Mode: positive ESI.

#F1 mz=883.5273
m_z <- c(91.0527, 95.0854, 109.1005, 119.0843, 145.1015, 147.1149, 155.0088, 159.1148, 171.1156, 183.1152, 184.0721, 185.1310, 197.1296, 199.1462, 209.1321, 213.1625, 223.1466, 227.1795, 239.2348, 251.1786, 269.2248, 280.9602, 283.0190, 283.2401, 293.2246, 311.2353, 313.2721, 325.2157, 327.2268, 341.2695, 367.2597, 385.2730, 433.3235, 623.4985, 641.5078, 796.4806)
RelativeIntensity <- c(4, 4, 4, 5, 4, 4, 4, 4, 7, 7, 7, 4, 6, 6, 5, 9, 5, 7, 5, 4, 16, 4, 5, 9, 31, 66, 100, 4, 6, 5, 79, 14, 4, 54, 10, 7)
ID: Lipid PI 38:6 (C47H79O13P, [M+H]+); chains and positions are not fixed. Estimated probability 0.95. Elutes at 35.9 min.
Annotated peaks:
- m/z 385.2730 C25H37O3+
- m/z 327.2268 C15H36O5P+
- m/z 325.2157 C22H29O2+
- m/z 313.2721 C19H37O3+
- m/z 311.2353 C22H31O+
- m/z 293.2246 C22H29+
- m/z 283.2401 C21H31+
- m/z 283.0190 C8H12O9P+
- m/z 269.2248 C20H29+
- m/z 239.2348 C16H31O+
- m/z 223.1466 C17H19+
- m/z 213.1625 C16H21+
- m/z 209.1321 C16H17+
- m/z 199.1462 C15H19+
- m/z 197.1296 C8H22O3P+
- m/z 185.1310 C14H17+
- m/z 183.1152 C14H15+
- m/z 171.1156 C13H15+
- m/z 119.0843 C9H11+
- m/z 109.1005 C8H13+
- m/z 95.0854 C7H11+

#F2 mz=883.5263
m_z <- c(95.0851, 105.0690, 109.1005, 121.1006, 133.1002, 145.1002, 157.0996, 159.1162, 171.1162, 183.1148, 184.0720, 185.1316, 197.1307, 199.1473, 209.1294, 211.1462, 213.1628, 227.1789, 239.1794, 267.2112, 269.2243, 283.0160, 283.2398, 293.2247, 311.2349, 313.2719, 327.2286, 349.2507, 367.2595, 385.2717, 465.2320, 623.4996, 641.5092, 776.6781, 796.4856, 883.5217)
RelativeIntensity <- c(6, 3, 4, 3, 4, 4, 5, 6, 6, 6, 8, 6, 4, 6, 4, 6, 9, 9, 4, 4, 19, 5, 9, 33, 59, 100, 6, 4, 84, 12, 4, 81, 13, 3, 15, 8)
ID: Lipid PI 38:6 (C47H79O13P, [M+H]+); chains and positions are not fixed. Estimated probability 0.96. Elutes at 34.9 min.
Annotated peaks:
- m/z 883.5217 C47H80O13P+ precursor
- m/z 796.4856 C43H73O11P+•
- m/z 385.2717 C25H37O3+
- m/z 367.2595 C18H40O5P+
- m/z 349.2507 C25H33O+
- m/z 327.2286 C15H36O5P+
- m/z 313.2719 C19H37O3+
- m/z 311.2349 C22H31O+
- m/z 293.2247 C22H29+
- m/z 283.2398 C21H31+
- m/z 269.2243 C20H29+
- m/z 227.1789 C17H23+
- m/z 213.1628 C16H21+
- m/z 211.1462 C16H19+
- m/z 199.1473 C15H19+
- m/z 197.1307 C15H17+
- m/z 185.1316 C14H17+
- m/z 171.1162 C13H15+
- m/z 159.1162 C12H15+
- m/z 157.0996 C12H13+
- m/z 145.1002 C11H13+
- m/z 109.1005 C8H13+
- m/z 95.0851 C7H11+

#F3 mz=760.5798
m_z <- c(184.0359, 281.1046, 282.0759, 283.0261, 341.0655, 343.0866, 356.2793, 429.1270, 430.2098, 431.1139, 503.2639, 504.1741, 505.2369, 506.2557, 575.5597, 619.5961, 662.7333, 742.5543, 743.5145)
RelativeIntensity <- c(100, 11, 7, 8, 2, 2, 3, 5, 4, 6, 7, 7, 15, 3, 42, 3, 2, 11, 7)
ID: Composition C42H83NO8P+; not identified further. Class: Glycerophospholipids. Estimated probability 0.93. Elutes at 26.4 min.
Annotated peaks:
- m/z 184.0359 C4H11NO5P+

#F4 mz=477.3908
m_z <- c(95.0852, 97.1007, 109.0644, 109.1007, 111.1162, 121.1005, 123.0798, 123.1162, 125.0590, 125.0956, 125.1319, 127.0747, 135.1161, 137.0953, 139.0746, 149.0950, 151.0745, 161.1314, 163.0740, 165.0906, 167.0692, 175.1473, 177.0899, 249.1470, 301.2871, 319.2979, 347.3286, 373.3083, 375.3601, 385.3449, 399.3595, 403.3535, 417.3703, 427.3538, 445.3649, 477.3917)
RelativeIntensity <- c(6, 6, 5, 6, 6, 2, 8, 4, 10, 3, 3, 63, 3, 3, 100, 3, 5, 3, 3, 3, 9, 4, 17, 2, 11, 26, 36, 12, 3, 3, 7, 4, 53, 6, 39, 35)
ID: Composition C30H53O4+; not identified further. Estimated probability 0.99. Elutes at 27.7 min.
Annotated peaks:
- m/z 477.3917 C30H53O4+ precursor
- m/z 445.3649 C29H49O3+ (loss of CH4O)
- m/z 427.3538 C29H47O2+ (loss of CH6O2)
- m/z 417.3703 C28H49O2+ (loss of C2H4O2)
- m/z 403.3535 C27H47O2+ (loss of C3H6O2)
- m/z 399.3595 C28H47O+ (loss of C2H6O3)
- m/z 373.3083 C25H41O2+
- m/z 347.3286 C24H43O+
- m/z 319.2979 C22H39O+
- m/z 301.2871 C22H37+
- m/z 177.0899 C11H13O2+
- m/z 167.0692 C9H11O3+
- m/z 151.0745 C9H11O2+
- m/z 139.0746 C8H11O2+
- m/z 127.0747 C7H11O2+
- m/z 125.0590 C7H9O2+
- m/z 123.1162 C9H15+
- m/z 123.0798 C8H11O+
- m/z 111.1162 C8H15+
- m/z 109.1007 C8H13+
- m/z 109.0644 C7H9O+
- m/z 97.1007 C7H13+
- m/z 95.0852 C7H11+

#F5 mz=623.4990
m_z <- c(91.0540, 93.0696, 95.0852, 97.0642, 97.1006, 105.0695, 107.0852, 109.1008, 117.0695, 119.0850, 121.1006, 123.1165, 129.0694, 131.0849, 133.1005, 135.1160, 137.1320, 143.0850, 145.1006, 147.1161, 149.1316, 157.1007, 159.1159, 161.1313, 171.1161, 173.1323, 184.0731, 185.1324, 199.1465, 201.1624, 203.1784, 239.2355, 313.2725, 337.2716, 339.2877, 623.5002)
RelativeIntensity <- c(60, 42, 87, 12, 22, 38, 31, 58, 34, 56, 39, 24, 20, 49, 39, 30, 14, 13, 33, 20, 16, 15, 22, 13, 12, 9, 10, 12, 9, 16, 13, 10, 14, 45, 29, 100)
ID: C41H67O4+; most likely C41H68O5 as [M+H-H2O]+. No structure assigned. Class: Glycerolipids. Estimated probability 0.92. Elutes at 34.6 min.
Annotated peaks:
- m/z 623.5002 C41H67O4+ precursor
- m/z 339.2877 C21H39O3+
- m/z 337.2716 C21H37O3+
- m/z 313.2725 C19H37O3+
- m/z 239.2355 C16H31O+
- m/z 203.1784 C15H23+
- m/z 201.1624 C15H21+
- m/z 199.1465 C15H19+
- m/z 185.1324 C14H17+
- m/z 184.0731 C9H12O4+•
- m/z 173.1323 C13H17+
- m/z 171.1161 C13H15+
- m/z 161.1313 C12H17+
- m/z 159.1159 C12H15+
- m/z 157.1007 C12H13+
- m/z 149.1316 C11H17+
- m/z 147.1161 C11H15+
- m/z 145.1006 C11H13+
- m/z 143.0850 C11H11+
- m/z 137.1320 C10H17+
- m/z 135.1160 C10H15+
- m/z 133.1005 C10H13+
- m/z 131.0849 C10H11+
- m/z 129.0694 C10H9+
- m/z 123.1165 C9H15+
- m/z 121.1006 C9H13+
- m/z 119.0850 C9H11+
- m/z 117.0695 C9H9+
- m/z 109.1008 C8H13+
- m/z 107.0852 C8H11+
- m/z 105.0695 C8H9+
- m/z 97.1006 C7H13+
- m/z 97.0642 C6H9O+
- m/z 95.0852 C7H11+
- m/z 93.0696 C7H9+
- m/z 91.0540 C7H7+

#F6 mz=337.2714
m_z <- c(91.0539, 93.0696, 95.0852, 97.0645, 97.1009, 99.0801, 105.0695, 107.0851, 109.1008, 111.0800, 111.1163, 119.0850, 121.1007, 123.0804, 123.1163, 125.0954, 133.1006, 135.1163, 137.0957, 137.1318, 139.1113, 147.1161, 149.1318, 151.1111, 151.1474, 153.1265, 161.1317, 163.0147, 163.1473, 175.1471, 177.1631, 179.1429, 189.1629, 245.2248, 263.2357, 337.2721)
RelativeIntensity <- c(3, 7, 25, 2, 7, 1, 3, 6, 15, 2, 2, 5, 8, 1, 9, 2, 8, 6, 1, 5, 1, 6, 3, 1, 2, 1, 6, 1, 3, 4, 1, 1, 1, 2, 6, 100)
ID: Composition C21H37O3+; not identified further. Estimated probability 1.00. Elutes at 30.8 min.
Annotated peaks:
- m/z 337.2721 C21H37O3+ precursor
- m/z 263.2357 C18H31O+ (loss of C3H6O2)
- m/z 245.2248 C18H29+ (loss of C3H8O3)
- m/z 189.1629 C14H21+
- m/z 177.1631 C13H21+
- m/z 175.1471 C13H19+
- m/z 163.1473 C12H19+
- m/z 161.1317 C12H17+
- m/z 153.1265 C10H17O+
- m/z 151.1474 C11H19+
- m/z 151.1111 C10H15O+
- m/z 149.1318 C11H17+
- m/z 147.1161 C11H15+
- m/z 137.1318 C10H17+
- m/z 137.0957 C9H13O+
- m/z 135.1163 C10H15+
- m/z 133.1006 C10H13+
- m/z 125.0954 C8H13O+
- m/z 123.1163 C9H15+
- m/z 123.0804 C8H11O+
- m/z 121.1007 C9H13+
- m/z 119.0850 C9H11+
- m/z 111.1163 C8H15+
- m/z 111.0800 C7H11O+
- m/z 109.1008 C8H13+
- m/z 107.0851 C8H11+
- m/z 105.0695 C8H9+
- m/z 99.0801 C6H11O+
- m/z 97.1009 C7H13+
- m/z 97.0645 C6H9O+
- m/z 95.0852 C7H11+
- m/z 93.0696 C7H9+
- m/z 91.0539 C7H7+

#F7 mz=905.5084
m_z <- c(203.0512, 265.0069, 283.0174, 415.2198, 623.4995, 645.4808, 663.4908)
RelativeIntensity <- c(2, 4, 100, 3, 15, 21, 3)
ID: Lipid PI 38:6 (C47H79O13P, [M+Na]+); chains and positions are not fixed. Estimated probability 0.98. Elutes at 35.1 min.
Annotated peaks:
- m/z 283.0174 C6H13NaO9P+
- m/z 265.0069 C6H11NaO8P+

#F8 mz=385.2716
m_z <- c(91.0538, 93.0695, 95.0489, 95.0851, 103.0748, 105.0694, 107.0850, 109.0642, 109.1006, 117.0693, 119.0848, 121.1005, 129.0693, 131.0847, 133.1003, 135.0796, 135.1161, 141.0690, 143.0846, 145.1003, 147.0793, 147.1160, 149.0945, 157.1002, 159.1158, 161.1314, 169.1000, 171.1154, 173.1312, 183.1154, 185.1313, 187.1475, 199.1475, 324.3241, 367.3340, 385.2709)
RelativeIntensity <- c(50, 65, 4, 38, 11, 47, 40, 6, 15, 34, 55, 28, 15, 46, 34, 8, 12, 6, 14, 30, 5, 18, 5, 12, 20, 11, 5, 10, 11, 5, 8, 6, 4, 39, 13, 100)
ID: Composition C25H37O3+; not identified further. Estimated probability 1.00. Elutes at 27.8 min.
Annotated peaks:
- m/z 385.2709 C25H37O3+ precursor
- m/z 199.1475 C15H19+
- m/z 187.1475 C14H19+
- m/z 185.1313 C14H17+
- m/z 183.1154 C14H15+
- m/z 173.1312 C13H17+
- m/z 171.1154 C13H15+
- m/z 169.1000 C13H13+
- m/z 161.1314 C12H17+
- m/z 159.1158 C12H15+
- m/z 157.1002 C12H13+
- m/z 149.0945 C10H13O+
- m/z 147.1160 C11H15+
- m/z 147.0793 C10H11O+
- m/z 145.1003 C11H13+
- m/z 143.0846 C11H11+
- m/z 141.0690 C11H9+
- m/z 135.1161 C10H15+
- m/z 135.0796 C9H11O+
- m/z 133.1003 C10H13+
- m/z 131.0847 C10H11+
- m/z 129.0693 C10H9+
- m/z 121.1005 C9H13+
- m/z 119.0848 C9H11+
- m/z 117.0693 C9H9+
- m/z 109.1006 C8H13+
- m/z 109.0642 C7H9O+
- m/z 107.0850 C8H11+
- m/z 105.0694 C8H9+
- m/z 103.0748 C5H11O2+
- m/z 95.0851 C7H11+
- m/z 95.0489 C6H7O+
- m/z 93.0695 C7H9+
- m/z 91.0538 C7H7+

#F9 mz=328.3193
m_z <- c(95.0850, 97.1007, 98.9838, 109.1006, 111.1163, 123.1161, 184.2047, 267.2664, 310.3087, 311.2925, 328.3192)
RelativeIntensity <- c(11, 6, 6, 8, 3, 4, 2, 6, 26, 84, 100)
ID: [M+H]+ of C20H41NO2: NAE 18:0, CCCCCCCCCCCCCCCCCC(=O)NCCO, or an isomer much like it. Class: Organonitrogen compounds. Estimated probability 0.98. Elutes at 24.7 min.
Annotated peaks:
- m/z 328.3192 C20H42NO2+ precursor
- m/z 311.2925 C20H39O2+ (loss of NH3)
- m/z 310.3087 C20H40NO+ (loss of H2O)
- m/z 267.2664 C18H35O+ (loss of C2H7NO)
- m/z 123.1161 C9H15+
- m/z 109.1006 C8H13+
- m/z 97.1007 C7H13+
- m/z 95.0850 C7H11+
Candidates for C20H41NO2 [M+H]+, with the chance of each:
- NAE 18:0, CCCCCCCCCCCCCCCCCC(=O)NCCO: 40%
- other: 60%

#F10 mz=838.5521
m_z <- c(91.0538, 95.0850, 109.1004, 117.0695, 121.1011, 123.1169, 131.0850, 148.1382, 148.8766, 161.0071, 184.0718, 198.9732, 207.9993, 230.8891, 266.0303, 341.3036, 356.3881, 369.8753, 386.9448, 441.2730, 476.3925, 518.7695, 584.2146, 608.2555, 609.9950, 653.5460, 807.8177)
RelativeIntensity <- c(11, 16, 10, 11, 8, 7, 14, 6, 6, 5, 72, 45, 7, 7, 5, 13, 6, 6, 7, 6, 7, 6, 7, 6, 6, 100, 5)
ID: PS 40:5, C46H80NO10P, [M+H]+; phosphatidylserine by its class-specific fragments. Elutes at 37.7 min.
Annotated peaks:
- m/z 476.3925 C26H54NO6+
- m/z 441.2730 C24H42O5P+
- m/z 356.3881 C23H50NO+
- m/z 341.3036 C21H41O3+
- m/z 207.9993 C5H7NO6P+
- m/z 161.0071 C5H5O6+
- m/z 131.0850 C10H11+
- m/z 123.1169 C9H15+
- m/z 121.1011 C9H13+
- m/z 117.0695 C9H9+
- m/z 109.1004 C8H13+
- m/z 95.0850 C7H11+
- m/z 91.0538 C7H7+

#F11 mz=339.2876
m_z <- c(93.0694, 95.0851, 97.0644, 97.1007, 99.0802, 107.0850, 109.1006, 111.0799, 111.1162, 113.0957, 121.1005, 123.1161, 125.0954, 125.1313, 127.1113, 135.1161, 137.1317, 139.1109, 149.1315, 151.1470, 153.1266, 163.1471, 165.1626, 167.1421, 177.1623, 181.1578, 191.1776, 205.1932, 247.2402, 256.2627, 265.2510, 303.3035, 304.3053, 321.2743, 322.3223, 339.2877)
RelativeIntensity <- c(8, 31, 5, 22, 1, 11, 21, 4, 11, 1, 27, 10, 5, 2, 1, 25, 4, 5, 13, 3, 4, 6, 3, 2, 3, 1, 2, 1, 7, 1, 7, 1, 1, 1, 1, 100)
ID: Composition C21H39O3+; not identified further. Estimated probability 1.00. Elutes at 34.2 min.
Annotated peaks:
- m/z 339.2877 C21H39O3+ precursor
- m/z 265.2510 C18H33O+ (loss of C3H6O2)
- m/z 247.2402 C18H31+ (loss of C3H8O3)
- m/z 205.1932 C15H25+
- m/z 191.1776 C14H23+
- m/z 177.1623 C13H21+
- m/z 167.1421 C11H19O+
- m/z 165.1626 C12H21+
- m/z 163.1471 C12H19+
- m/z 153.1266 C10H17O+
- m/z 151.1470 C11H19+
- m/z 149.1315 C11H17+
- m/z 139.1109 C9H15O+
- m/z 137.1317 C10H17+
- m/z 135.1161 C10H15+
- m/z 125.1313 C9H17+
- m/z 125.0954 C8H13O+
- m/z 123.1161 C9H15+
- m/z 121.1005 C9H13+
- m/z 111.1162 C8H15+
- m/z 111.0799 C7H11O+
- m/z 109.1006 C8H13+
- m/z 107.0850 C8H11+
- m/z 99.0802 C6H11O+
- m/z 97.1007 C7H13+
- m/z 97.0644 C6H9O+
- m/z 95.0851 C7H11+
- m/z 93.0694 C7H9+

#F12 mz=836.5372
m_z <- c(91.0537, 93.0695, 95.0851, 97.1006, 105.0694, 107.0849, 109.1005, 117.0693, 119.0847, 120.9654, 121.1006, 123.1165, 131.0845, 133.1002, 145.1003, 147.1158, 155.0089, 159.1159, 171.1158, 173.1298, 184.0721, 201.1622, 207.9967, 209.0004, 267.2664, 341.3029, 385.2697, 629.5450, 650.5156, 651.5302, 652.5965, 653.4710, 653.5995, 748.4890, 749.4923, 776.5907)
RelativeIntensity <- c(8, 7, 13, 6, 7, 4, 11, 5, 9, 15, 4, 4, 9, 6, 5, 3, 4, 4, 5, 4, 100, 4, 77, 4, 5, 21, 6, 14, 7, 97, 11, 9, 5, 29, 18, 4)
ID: C46H79NO10P+; most likely C46H78NO10P as [M+H]+. No structure assigned. Class: Glycerophospholipids. Estimated probability 0.95. Elutes at 27.1 min.
Annotated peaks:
- m/z 748.4890 C42H71NO8P+ (loss of C4H8O2)
- m/z 653.4710 C34H70O9P+
- m/z 629.5450 C41H73O4+
- m/z 385.2697 C18H42O6P+
- m/z 341.3029 C21H41O3+
- m/z 267.2664 C18H35O+
- m/z 184.0721 C5H15NO4P+
- m/z 171.1158 C13H15+
- m/z 159.1159 C12H15+
- m/z 145.1003 C11H13+
- m/z 133.1002 C10H13+
- m/z 131.0845 C10H11+
- m/z 119.0847 C9H11+
- m/z 117.0693 C9H9+
- m/z 109.1005 C8H13+
- m/z 105.0694 C8H9+
- m/z 97.1006 C7H13+
- m/z 95.0851 C7H11+
- m/z 93.0695 C7H9+
- m/z 91.0537 C7H7+

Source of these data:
Source: Mus musculus
MS platform: LTQ Orbitrap Velos Pro
Method: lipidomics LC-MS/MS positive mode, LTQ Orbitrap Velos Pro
Time: 7 days
Material: lung
Data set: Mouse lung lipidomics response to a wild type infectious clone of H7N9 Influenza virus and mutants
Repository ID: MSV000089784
